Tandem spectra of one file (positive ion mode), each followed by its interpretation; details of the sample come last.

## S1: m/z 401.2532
365.2327: 119 (C21H33O5+ (2 H2O lost)) / 291.1956: 734 (C18H27O3+) / 273.1853: 207 (C18H25O2+) / 219.1385: 57 (C14H19O2+) / 217.1589: 90 (C15H21O+) / 201.1121: 999 (C10H17O4+) / 183.1017: 352 (C10H15O3+) / 161.0961: 67 (C11H13O+) / 149.0962: 332 (C10H13O+) / 147.0653: 416 (C6H11O4+) / 145.1013: 71 (C11H13+) / 131.0856: 80 (C10H11+) / 129.0546: 786 / 123.0805: 210 (C8H11O+) / 121.1012: 67 (C9H13+) / 121.0649: 85 (C8H9O+) / 119.0856: 66 (C9H11+) / 111.0441: 774 (C6H7O2+) / 109.0649: 134 (C7H9O+) / 107.0855: 74 (C8H11+) / 101.0598: 405 (C5H9O2+) / 99.0805: 62 (C6H11O+) / 95.0856: 57 (C7H11+) / 95.0492: 57 (C6H7O+) / 93.0700: 80 (C7H9+) / 87.0442: 75 (C4H7O2+) / 83.0493: 128 (C5H7O+) / 81.0701: 83 (C6H9+)
-> The ion is C21H37O7+. (p = 0.91). It comes off at 344 s.

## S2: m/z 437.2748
365.2327: 276 (C21H33O5+ (H8O4 lost)) / 291.1958: 999 (C18H27O3+) / 273.1852: 339 (C18H25O2+) / 255.1753: 67 / 221.1536: 86 (C14H21O2+) / 219.1382: 131 (C14H19O2+) / 161.0963: 71 (C11H13O+) / 159.1170: 70 (C12H15+) / 149.0963: 168 (C10H13O+) / 145.1012: 87 (C11H13+) / 135.0805: 68 (C9H11O+) / 133.1013: 65 (C10H13+) / 131.0856: 85 (C10H11+) / 125.0962: 72 (C8H13O+) / 123.0805: 264 (C8H11O+) / 121.1012: 90 (C9H13+) / 121.0649: 117 (C8H9O+) / 119.0857: 72 (C9H11+) / 109.0649: 486 (C7H9O+) / 107.0856: 89 (C8H11+) / 107.0492: 70 (C7H7O+) / 105.0700: 71 (C8H9+) / 99.0805: 89 (C6H11O+) / 95.0856: 78 (C7H11+) / 95.0492: 138 (C6H7O+) / 93.0700: 104 (C7H9+) / 81.0701: 144 (C6H9+) / 79.0545: 67 (C6H7+)
-> Ion C21H41O9+, likely [M+H]+ of C21H40O9; structure open. (p = 0.98). It comes off at 287 s.

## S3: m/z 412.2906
395.2628: 39 / 377.2534: 311 (C19H37O7+ (H2O + NH3 lost)) / 377.1566: 26 / 333.2276: 32 / 289.2012: 112 / 245.1749: 128 / 239.1489: 25 / 201.1485: 195 (C11H21O3+) / 183.1380: 999 (C11H19O2+) / 177.1122: 25 / 157.1224: 62 (C9H17O2+) / 139.1118: 429 (C9H15O+) / 133.0859: 156 (C6H13O3+) / 121.1012: 196 (C9H13+) / 117.0182: 25 / 111.1168: 28 / 99.0441: 48 (C5H7O2+) / 97.1012: 31 / 97.0648: 51 (C6H9O+) / 95.0855: 53 (C7H11+) / 93.0699: 92 (C7H9+) / 89.0598: 267 (C4H9O2+) / 87.0442: 22 / 83.0493: 21 / 81.0701: 97 (C6H9+) / 79.0545: 34
-> Ion C19H42NO8+, likely [M+NH4]+ of C19H38O8; structure open. (p = 0.99). It comes off at 409 s.

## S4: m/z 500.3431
483.3173: 25 / 465.3062: 155 (C23H45O9+ (H2O + NH3 lost)) / 377.2532: 36 / 333.2275: 40 / 289.2013: 70 / 245.1750: 115 (C13H25O4+) / 201.1485: 153 (C11H21O3+) / 199.1330: 35 / 183.1381: 999 (C11H19O2+) / 177.1123: 68 (C8H17O4+) / 157.1224: 59 (C9H17O2+) / 139.1118: 369 (C9H15O+) / 133.0860: 251 (C6H13O3+) / 121.1012: 169 (C9H13+) / 117.0183: 33 / 111.1171: 22 / 107.0856: 26 / 99.0441: 131 (C5H7O2+) / 97.1013: 28 / 97.0649: 48 (C6H9O+) / 95.0856: 59 (C7H11+) / 95.0492: 27 / 93.0700: 90 (C7H9+) / 89.0598: 424 (C4H9O2+) / 87.0442: 38 / 83.0493: 22 / 81.0701: 84 (C6H9+) / 79.0545: 35
-> Ion C23H50NO10+, likely [M+NH4]+ of C23H46O10; structure open. (p = 0.99). It comes off at 422 s.

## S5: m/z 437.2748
401.2534: 153 (C21H37O7+ (2 H2O lost)) / 383.2433: 75 (C21H35O6+ (3 H2O lost)) / 365.2327: 222 (C21H33O5+ (H8O4 lost)) / 291.1957: 999 (C18H27O3+) / 273.1852: 297 (C18H25O2+) / 255.1757: 58 / 221.1536: 76 (C14H21O2+) / 219.1382: 122 (C14H19O2+) / 217.1590: 58 (C15H21O+) / 177.1274: 52 (C12H17O+) / 161.0963: 53 (C11H13O+) / 159.1170: 61 (C12H15+) / 149.0963: 134 (C10H13O+) / 147.0805: 51 (C10H11O+) / 145.1014: 71 (C11H13+) / 133.1012: 52 (C10H13+) / 131.0856: 72 (C10H11+) / 123.0805: 211 (C8H11O+) / 121.1012: 73 (C9H13+) / 121.0649: 91 (C8H9O+) / 119.0856: 64 (C9H11+) / 109.0649: 377 (C7H9O+) / 107.0856: 64 (C8H11+) / 107.0492: 60 (C7H7O+) / 95.0856: 64 (C7H11+) / 95.0492: 105 (C6H7O+) / 93.0700: 71 (C7H9+) / 81.0701: 102 (C6H9+)
-> Ion C21H41O9+, likely [M+H]+ of C21H40O9; structure open. (p = 0.98). It comes off at 308 s.

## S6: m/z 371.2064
201.1120: 45 (C10H17O4+) / 171.1014: 22 / 153.0911: 999 (C9H13O2+) / 147.0654: 32 / 139.1119: 23 / 135.0806: 27 / 129.0547: 57 / 125.0962: 38 / 111.0441: 89 (C6H7O2+) / 109.1013: 258 (C8H13+) / 107.0856: 73 (C8H11+) / 101.0598: 54 (C5H9O2+) / 83.0493: 28 / 81.0701: 91 (C6H9+) / 79.0545: 35
-> The ion is C19H31O7+. (p = 0.99). It comes off at 408 s.

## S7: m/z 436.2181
329.1595: 142 (C16H25O7+) / 311.1488: 31 / 219.0864: 83 (C9H15O6+) / 201.1122: 999 (C10H17O4+) / 201.0750: 34 / 183.1017: 121 (C10H15O3+) / 147.0652: 345 (C6H11O4+) / 129.0546: 502 / 111.0441: 389 (C6H7O2+) / 101.0598: 214 (C5H9O2+) / 83.0493: 43 (C5H7O+)
-> Ion C19H34NO10+, likely [M+NH4]+ of C19H30O10; structure open. (p = 0.94). It comes off at 432 s.

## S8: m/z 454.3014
419.1707: 75 / 401.1596: 57 / 383.2426: 56 (C21H35O6+ (H9NO3 lost)) / 373.1650: 47 / 365.2326: 670 (C21H33O5+ (H11NO4 lost)) / 315.1816: 53 / 291.1957: 999 (C18H27O3+) / 273.1852: 272 / 255.1752: 61 / 223.1321: 46 (C13H19O3+) / 217.1590: 108 (C15H21O+) / 205.1224: 46 (C13H17O2+) / 175.1118: 57 (C12H15O+) / 163.1119: 49 (C11H15O+) / 161.0963: 64 (C11H13O+) / 159.1170: 53 (C12H15+) / 157.1014: 52 (C12H13+) / 149.0963: 337 (C10H13O+) / 145.1012: 60 (C11H13+) / 131.0856: 67 (C10H11+) / 123.0805: 190 (C8H11O+) / 121.0649: 68 (C8H9O+) / 119.0856: 49 (C9H11+) / 109.0649: 60 (C7H9O+) / 107.0856: 46 (C8H11+) / 99.0441: 57 (C5H7O2+) / 93.0700: 51 (C7H9+) / 81.0701: 73 (C6H9+)
-> The ion is C21H44NO9+. This ion alone may not settle the call. (p = 0.92). It comes off at 316 s.

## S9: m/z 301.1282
269.1287: 46 / 173.0810: 999 (C8H13O4+) / 155.0704: 218 (C8H11O3+) / 129.0547: 74 / 111.0441: 171 (C6H7O2+) / 101.0598: 85 (C5H9O2+) / 83.0493: 61 (C5H7O+)
-> Ion C14H21O7+, likely [M+H]+ of C14H20O7; structure open. (p = 0.77). It comes off at 337 s.

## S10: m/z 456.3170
439.2894: 38 / 421.2794: 207 (C21H41O8+ (H2O + NH3 lost)) / 377.2547: 28 / 333.2276: 57 / 289.2013: 64 / 245.1750: 158 (C13H25O4+) / 201.1486: 155 (C11H21O3+) / 199.1326: 32 / 183.1381: 999 (C11H19O2+) / 177.1124: 51 (C8H17O4+) / 157.1226: 62 (C9H17O2+) / 139.1118: 371 (C9H15O+) / 133.0860: 212 (C6H13O3+) / 131.0704: 32 / 121.1013: 177 (C9H13+) / 117.0912: 26 / 117.0183: 67 (C4H5O4+) / 113.0598: 35 / 111.1169: 26 / 99.0441: 131 (C5H7O2+) / 97.1013: 32 / 97.0649: 51 (C6H9O+) / 95.0856: 57 (C7H11+) / 93.0700: 91 (C7H9+) / 89.0598: 391 (C4H9O2+) / 87.0442: 36 / 81.0701: 97 (C6H9+) / 79.0545: 36
-> Ion C21H46NO9+, likely [M+NH4]+ of C21H42O9; structure open. (p = 0.99). It comes off at 417 s.
Possible structures for C21H42O9 [M+NH4]+ (probability): O=C(CCCCCCCCO)OCCOCCOCCOCCOCCOCCO (in silico) 7%; O=C(O)CCCCCCCCOCCOCCOCCOCCOCCOCCO (in silico) 3%; not listed 90%

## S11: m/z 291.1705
291.1714: 728 (C16H23N2O3+ precursor) / 273.1601: 999 (C16H21N2O2+ (H2O lost)) / 273.1255: 57 / 273.0918: 28 / 255.1492: 34 / 245.1281: 26 / 202.1232: 32 / 201.1122: 22 / 147.0654: 268 / 129.0547: 275 / 111.0442: 206 (C6H7O2+) / 101.0598: 156 (C5H9O2+) / 83.0494: 25
-> The ion is C16H23N2O3+. (p = 0.99). It comes off at 124 s.
Possible structures for C16H22N2O3 [M+H]+ (probability): Procaterol, CCC(NC(C)C)C(O)c1ccc(O)c2nc(O)ccc12 24%; not listed 76%

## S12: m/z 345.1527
345.1512: 999 (C14H26NaO8+ precursor) / 328.1462: 21 / 327.1314: 15 / 310.1347: 35 / 310.0994: 16 / 292.1253: 25 / 291.1923: 15 / 264.1300: 19 / 246.1217: 14 / 217.1067: 40 (C10H17O5+) / 179.1067: 14 (C11H15O2+) / 173.0813: 103 (C8H13O4+) / 161.0964: 14 (C11H13O+) / 155.0704: 148 (C8H11O3+) / 149.1160: 20 / 149.0968: 14 (C10H13O+) / 148.1119: 25 / 147.0805: 14 (C10H11O+) / 129.0545: 15 / 127.0754: 13 (C7H11O2+) / 123.0808: 17 (C8H11O+) / 119.0857: 15 (C9H11+) / 111.0442: 37 (C6H7O2+) / 109.0650: 23 (C7H9O+) / 107.0857: 16 (C8H11+) / 95.0492: 17 (C6H7O+) / 93.0700: 13 (C7H9+) / 83.0493: 27 (C5H7O+)
-> The ion is C14H26NaO8+. This ion alone may not settle the call. (p = 0.95). It comes off at 255 s.

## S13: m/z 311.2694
311.2699: 40 (C18H35N2O2+ precursor) / 293.2097: 34 / 293.1386: 29 / 275.2007: 97 / 252.1960: 999 (C15H26NO2+ (C3H9N lost)) / 234.1853: 55 (C15H24NO+ (C3H11NO lost)) / 164.1071: 37 / 159.1171: 28 / 149.0962: 30 / 147.1170: 31 / 145.1013: 31 / 139.1118: 46 (C9H15O+) / 133.1013: 35 / 123.0805: 29 / 121.1012: 86 (C9H13+) / 119.0856: 36 / 111.0805: 31 / 109.1012: 30 / 109.0649: 35 / 107.0856: 118 (C8H11+) / 105.0699: 37 / 97.0649: 28 / 95.0856: 59 (C7H11+) / 93.0699: 105 (C7H9+) / 86.0602: 167 (C4H8NO+) / 83.0857: 33 / 81.0701: 100 (C6H9+) / 79.0544: 72 (C6H7+)
-> The ion is C18H35N2O2+. (p = 0.99). It comes off at 363 s.

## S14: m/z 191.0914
173.0810: 999 (C8H13O4+ (H2O lost)) / 155.0703: 435 (C8H11O3+ (2 H2O lost)) / 147.0652: 50 (C6H11O4+ (C2H4O lost)) / 146.0601: 22 / 129.0546: 277 / 127.0754: 35 / 111.0441: 492 (C6H7O2+ (C2H8O3 lost)) / 101.0598: 494 (C5H9O2+ (C3H6O3 lost)) / 101.0235: 31 / 83.0493: 196 (C5H7O+)
-> The ion is C8H15O5+. (p = 1.00). It comes off at 177 s.

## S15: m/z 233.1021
161.0810: 73 (C7H13O4+ (C3H4O2 lost)) / 147.0652: 757 (C6H11O4+ (C4H6O2 lost)) / 143.0703: 78 (C7H11O3+ (C3H6O3 lost)) / 129.0546: 973 / 115.0754: 68 (C6H11O2+) / 111.0441: 943 (C6H7O2+) / 101.0598: 999 (C5H9O2+) / 87.0442: 481 (C4H7O2+) / 83.0493: 156 (C5H7O+)
-> Ion C10H17O6+, likely [M+H]+ of C10H16O6; structure open. (p = 0.96). It comes off at 262 s.
Possible structures for C10H16O6 [M+H]+ (probability): 6-(3-carboxypropoxy)-6-oxohexanoic acid, O=C(O)CCCCC(=O)OCCCC(=O)O 21%; 3-ethyl-2,2-dihydroxy-1,4-dioxecane-5,10-dione, CCC1OC(=O)CCCCC(=O)OC1(O)O 4%; 2,2-dihydroxy-1,6-dioxacyclododecane-7,12-dione, O=C1CCCCC(=O)OC(O)(O)CCCO1 3%; not listed 72%

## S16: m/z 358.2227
358.2251: 999 (C18H32NO6+ precursor) / 341.1606: 95 / 341.1234: 98 / 323.1498: 213 / 323.1131: 191 / 305.1392: 177 / 305.1026: 85 / 299.1492: 94 (C15H23O6+ (C3H9N lost)) / 295.1183: 93 / 281.1391: 126 (C15H21O5+ (C3H11NO lost)) / 277.1442: 134 (C16H21O4+ (C2H11NO2 lost)) / 277.1080: 104 / 259.1335: 115 (C16H19O3+ (C2H13NO3 lost)) / 231.1382: 73 (C15H19O2+) / 215.1276: 415 (C11H19O4+) / 197.1172: 122 (C11H17O3+) / 179.1068: 182 (C11H15O2+) / 161.0963: 204 (C11H13O+) / 151.1119: 384 (C10H15O+) / 148.1121: 111 (C10H14N+) / 145.0229: 73 / 140.1071: 89 (C8H14NO+) / 133.1013: 710 (C10H13+) / 109.1013: 93 (C8H13+) / 107.0856: 79 (C8H11+) / 93.0700: 94 (C7H9+) / 91.0543: 131 (C7H7+) / 85.0286: 689 (C4H5O2+)
-> [M+H]+ of CAR 11:2;O2, C18H31NO6 (rule-based lipid annotation). The places of the oxygens and of any double bond are not determined. It comes off at 305 s.

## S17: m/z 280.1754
262.1447: 25 / 231.1230: 22 / 201.1121: 764 (C10H17O4+ (C2H9NO2 lost)) / 191.0915: 21 / 183.1015: 53 (C10H15O3+ (C2H11NO3 lost)) / 161.0809: 90 (C7H13O4+) / 147.0652: 699 (C6H11O4+) / 143.0703: 70 (C7H11O3+) / 129.0546: 999 / 117.0910: 34 / 111.0441: 803 (C6H7O2+) / 101.0597: 655 (C5H9O2+) / 83.0492: 92 (C5H7O+)
-> Ion C12H26NO6+, likely [M+NH4]+ of C12H22O6; structure open. (p = 0.99). It comes off at 376 s.

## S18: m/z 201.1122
201.1123: 125 (C10H17O4+ precursor) / 183.1019: 71 (C10H15O3+ (H2O lost)) / 165.0914: 30 (C10H13O2+ (2 H2O lost)) / 155.1068: 90 (C9H15O2+ (CH2O2 lost)) / 147.0654: 251 (C6H11O4+ (C4H6 lost)) / 141.0912: 45 / 137.0963: 38 (C9H13O+ (CH2O2 + H2O lost)) / 129.0547: 642 / 123.0805: 28 / 115.0755: 39 / 113.0962: 54 (C7H13O+ (C3H4O3 lost)) / 111.0442: 743 (C6H7O2+ (C4H10O2 lost)) / 101.0598: 999 (C5H9O2+) / 97.0649: 107 / 95.0857: 46 / 83.0494: 227 (C5H7O+)
-> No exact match. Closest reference: adipic acid, O=C(O)CCCCC(=O)O ([M+H]+ 147.0652), shifted by +54.0470 (+C4H6). So [M+H]+ of C10H16O4. The scaffold is a hypothesis. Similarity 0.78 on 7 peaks. It comes off at 269 s.

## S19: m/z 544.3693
509.3322: 95 (C25H49O10+ (H2O + NH3 lost)) / 333.2277: 27 / 289.2011: 70 (C15H29O5+) / 245.1749: 124 (C13H25O4+) / 201.1485: 147 (C11H21O3+) / 199.1326: 44 (C11H19O3+) / 183.1381: 999 (C11H19O2+) / 177.1123: 77 (C8H17O4+) / 157.1224: 67 (C9H17O2+) / 139.1118: 418 (C9H15O+) / 139.0756: 38 / 135.0805: 36 / 133.0860: 330 (C6H13O3+) / 121.1012: 176 (C9H13+) / 117.0911: 25 / 111.1168: 25 / 107.0855: 40 / 99.0441: 89 (C5H7O2+) / 97.1013: 30 / 97.0648: 61 (C6H9O+) / 95.0855: 58 (C7H11+) / 95.0491: 30 / 93.0699: 99 (C7H9+) / 89.0598: 516 (C4H9O2+) / 87.0441: 64 (C4H7O2+) / 83.0493: 26 / 81.0701: 107 (C6H9+) / 79.0545: 43 (C6H7+)
-> Ion C25H54NO11+, likely [M+NH4]+ of C25H50O11; structure open. (p = 0.99). It comes off at 427 s.

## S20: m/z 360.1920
289.1184: 64 (C15H17N2O4+ (C4H9N lost)) / 271.1079: 427 (C15H15N2O3+ (C4H11NO lost)) / 253.0973: 107 / 227.1180: 140 (C14H15N2O+) / 150.0550: 631 (C8H8NO2+) / 134.0601: 999 (C8H8NO+) / 132.0445: 126 (C8H6NO+) / 107.0492: 92 (C7H7O+) / 106.0652: 361 (C7H8N+)
-> Ion formula probably C19H26N3O4+. (p = 0.62). It comes off at 426 s.
Possible structures for C19H22N2O4 [M+NH4]+ (probability): CC(C)(CO)OC(=O)Nc1ccc(Cc2ccc(NC=O)cc2)cc1 (in silico) 12%; not listed 88%

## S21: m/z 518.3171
501.2907: 25 (C22H45O12+ (NH3 lost)) / 219.1226: 25 (C10H19O5+) / 177.1123: 35 (C8H17O4+) / 133.0860: 160 (C6H13O3+) / 131.0704: 40 (C6H11O3+) / 127.0754: 40 / 89.0598: 243 (C4H9O2+) / 87.0442: 999 (C4H7O2+)
-> Level 3: related to the [M+NH4]+ ion of undecaethylene glycol, OCCOCCOCCOCCOCCOCCOCCOCCOCCOCCOCCO, with -H2 (-2.0157 Da). Ion C22H48NO12+, neutral C22H44O12. The link is tentative. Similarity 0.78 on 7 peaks. It comes off at 301 s.

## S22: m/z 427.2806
427.2804: 595 (C22H39N2O6+ precursor) / 409.2701: 159 (C22H37N2O5+ (H2O lost)) / 355.2232: 42 (C18H31N2O5+ (C4H8O lost)) / 337.2124: 161 (C18H29N2O4+ (C4H10O2 lost)) / 300.2178: 23 / 228.1597: 99 (C12H22NO3+) / 227.1754: 32 / 216.1313: 106 / 215.1277: 79 (C11H19O4+) / 210.1490: 999 (C12H20NO2+) / 192.1383: 22 / 182.1540: 252 (C11H20NO+) / 147.1168: 22 / 140.0706: 53 (C7H10NO2+) / 128.0706: 112 (C6H10NO2+) / 112.0758: 22 / 111.0441: 71 (C6H7O2+) / 100.1121: 150 (C6H14N+) / 100.0757: 25 / 99.0441: 20 / 87.0442: 57 (C4H7O2+) / 83.0857: 24
-> Ion C22H39N2O6+, likely [M+H]+ of C22H38N2O6; structure open. (p = 0.81). It comes off at 385 s.
Possible structures for C22H38N2O6 [M+H]+ (probability): O=C1CCCCC(=O)OCCCCOC(=O)CCCCC(=O)NCCCCCCN1 (in silico) 21%; not listed 79%

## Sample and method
Source given for the study: environmental samples
Acquired on: Q Exactive
Study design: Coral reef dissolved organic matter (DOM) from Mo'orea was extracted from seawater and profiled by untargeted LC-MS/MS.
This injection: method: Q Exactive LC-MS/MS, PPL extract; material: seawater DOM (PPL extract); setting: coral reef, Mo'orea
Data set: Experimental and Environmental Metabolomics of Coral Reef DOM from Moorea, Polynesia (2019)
